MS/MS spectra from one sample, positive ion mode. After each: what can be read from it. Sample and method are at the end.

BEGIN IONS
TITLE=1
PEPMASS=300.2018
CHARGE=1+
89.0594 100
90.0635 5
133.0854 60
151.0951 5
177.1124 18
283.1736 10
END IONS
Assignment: [M+NH4]+ of C12H26O7: Hexaethylene glycol, OCCOCCOCCOCCOCCOCCO. Observed at 154 s.
Annotated peaks: 89.0594: C4H9O2+ from *CCOCCO; 133.0854: C6H13O3+ from *CCOCCOCCO
Chance of each structure for C12H26O7 [M+NH4]+: Hexaethylene glycol, OCCOCCOCCOCCOCCOCCO, p=93%; not listed, p=7%

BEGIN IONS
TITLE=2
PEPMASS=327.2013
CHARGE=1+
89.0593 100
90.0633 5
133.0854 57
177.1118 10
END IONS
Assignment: [M+H]+ of C14H30O8: heptaethylene glycol, OCCOCCOCCOCCOCCOCCOCCO. Observed at 169 s.
Annotated peaks: 89.0593: C4H9O2+ from *CCOCCO; 133.0854: C6H13O3+ from *CCOCCOCCO; 177.1118: C8H17O4+ from *CCOCCOCCOCCO
Chance of each structure for C14H30O8 [M+H]+: heptaethylene glycol, OCCOCCOCCOCCOCCOCCOCCO, p=95%; not listed, p=5%

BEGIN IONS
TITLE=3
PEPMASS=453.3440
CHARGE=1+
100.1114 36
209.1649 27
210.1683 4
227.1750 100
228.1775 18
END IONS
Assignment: The ion is C24H45N4O4+. Observed at 118 s.
Annotated peaks: 100.1114: C6H14N+; 209.1649: C12H21N2O+; 227.1750: C12H23N2O2+

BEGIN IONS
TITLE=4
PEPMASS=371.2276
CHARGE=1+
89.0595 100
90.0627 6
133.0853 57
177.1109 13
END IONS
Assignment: [M+H]+ of C16H34O9: Octaethylene glycol, OCCOCCOCCOCCOCCOCCOCCOCCO. Observed at 180 s.
Annotated peaks: 89.0595: C4H9O2+ from *CCOCCO; 133.0853: C6H13O3+ from *CCOCCOCCO
Chance of each structure for C16H34O9 [M+H]+: Octaethylene glycol, OCCOCCOCCOCCOCCOCCOCCOCCO, p=91%; not listed, p=9%

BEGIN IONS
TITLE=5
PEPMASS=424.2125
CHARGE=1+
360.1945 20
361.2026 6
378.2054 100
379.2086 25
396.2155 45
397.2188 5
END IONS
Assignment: Tentative composition C25H30NO5+. Observed at 183 s.
Annotated peaks: 360.1945: C24H26NO2+; 378.2054: C24H28NO3+; 396.2155: C24H30NO4+

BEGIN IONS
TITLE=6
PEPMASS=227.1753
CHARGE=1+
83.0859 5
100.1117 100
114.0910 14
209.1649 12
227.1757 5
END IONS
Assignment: The ion is C12H23N2O2+. Observed at 113 s.
Annotated peaks: 83.0859: C6H11+; 100.1117: C6H14N+; 114.0910: C6H12NO+; 209.1649: C12H21N2O+; 227.1757: C12H23N2O2+ (precursor)

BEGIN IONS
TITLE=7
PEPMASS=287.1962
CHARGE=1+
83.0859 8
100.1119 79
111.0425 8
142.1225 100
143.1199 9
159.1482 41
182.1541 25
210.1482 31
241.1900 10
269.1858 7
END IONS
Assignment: Ion C14H27N2O4+, likely [M+H]+ of C14H26N2O4; structure open. Observed at 184 s.
Annotated peaks: 83.0859: C6H11+; 100.1119: C6H14N+; 142.1225: C8H16NO+; 159.1482: C8H19N2O+; 182.1541: C11H20NO+; 210.1482: C12H20NO2+; 241.1900: C13H25N2O2+; 269.1858: C14H25N2O3+
Chance of each structure for C14H26N2O4 [M+H]+: CC(=O)NCCCCCCNC(=O)CCCCC(=O)O (in silico), p=23%; not listed, p=77%

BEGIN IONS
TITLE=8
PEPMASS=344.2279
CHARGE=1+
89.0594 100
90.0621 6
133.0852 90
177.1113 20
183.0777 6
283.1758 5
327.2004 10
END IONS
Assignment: Formula C14H30O8, ion [M+NH4]+. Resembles heptaethylene glycol (OCCOCCOCCOCCOCCOCCOCCO) but not peak for peak; possibly an isomer. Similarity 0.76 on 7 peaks. Observed at 169 s.
Annotated peaks: 89.0594: C4H9O2+; 133.0852: C6H13O3+

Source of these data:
Source given for the study: Marine Sediment
Acquired on: impact
Run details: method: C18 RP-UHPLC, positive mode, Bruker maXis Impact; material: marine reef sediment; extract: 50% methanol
Title: SEED Sediment Samples Dec 2018
Tags: Marine Sediment, Reef, Soil
